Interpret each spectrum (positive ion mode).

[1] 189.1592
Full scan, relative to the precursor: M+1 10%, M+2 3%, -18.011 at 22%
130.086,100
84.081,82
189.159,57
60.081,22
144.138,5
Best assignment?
The ion is C9H21N2O2+. Likely class: Carboxylic acids and derivatives. It comes off at 650 s. CE 35.
Fragment ions: 189.159 = C9H21N2O2+ (precursor); 144.138 = C8H18NO+; 130.086 = C6H12NO2+; 84.081 = C5H10N+; 60.081 = C3H10N+

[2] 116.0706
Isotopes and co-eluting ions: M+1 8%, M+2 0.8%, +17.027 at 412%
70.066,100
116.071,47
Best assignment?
Proline, O=C(O)C1CCCN1; C5H9NO2, [M+H]+. No standard was run. Likely class: Carboxylic acids and derivatives. It comes off at 674 s. CE 35.
Fragment ions: 116.071 = C5H10NO2+ (precursor); 70.066 = C4H8N+ pyrrolinium (proline/pyrrolidine immonium)
Candidates for C5H9NO2 [M+H]+, with the chance of each: 0.92 Proline, O=C(O)C1CCCN1; 0.08 not listed

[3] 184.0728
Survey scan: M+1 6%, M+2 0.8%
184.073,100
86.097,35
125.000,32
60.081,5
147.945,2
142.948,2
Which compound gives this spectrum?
Phosphocholine, C[N+](C)(C)CCOP(=O)([O-])O; C5H15NO4P, [M]+. No standard was run. It comes off at 677 s. CE 35.
Fragment ions: 184.073 = C5H15NO4P+ (precursor); 125.000 = C2H6O4P+; 86.097 = C5H12N+; 60.081 = C3H10N+ protonated trimethylamine
Candidates for C5H14NO4P [M]+, with the chance of each: 0.96 Phosphocholine, C[N+](C)(C)CCOP(=O)([O-])O; 0.04 not listed

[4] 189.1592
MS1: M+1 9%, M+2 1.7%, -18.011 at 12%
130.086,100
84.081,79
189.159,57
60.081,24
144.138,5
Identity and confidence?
The ion is C9H21N2O2+. Likely class: Carboxylic acids and derivatives. It comes off at 674 s. CE 35.
Fragment ions: 189.159 = C9H21N2O2+ (precursor); 144.138 = C8H18NO+; 130.086 = C6H12NO2+; 84.081 = C5H10N+; 60.081 = C3H10N+

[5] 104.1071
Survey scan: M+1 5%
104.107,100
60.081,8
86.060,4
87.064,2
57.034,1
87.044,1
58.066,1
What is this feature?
Choline, C[N+](C)(C)CCO; C5H14NO, [M]+. No standard was run. Likely class: Organonitrogen compounds. It comes off at 660 s. CE 35.
Fragment ions: 104.107 = C5H14NO+ (precursor); 60.081 = C3H10N+ protonated trimethylamine; 58.066 = C3H8N+ dimethyliminium; 57.034 = C3H5O+
Candidates for C5H14NO [M]+, with the chance of each: 0.91 Choline, C[N+](C)(C)CCO; 0.09 not listed

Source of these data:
Sample origin: Mus musculus
Instrument: Thermo Q Exactive Orbitrap
Sample: material: fetal brain; time: embryonic day 18; treatment: 13C-glucose infusion of dam for 3 hours; health: normal pregnancy (euglycemic); genotype: wild type dam
Data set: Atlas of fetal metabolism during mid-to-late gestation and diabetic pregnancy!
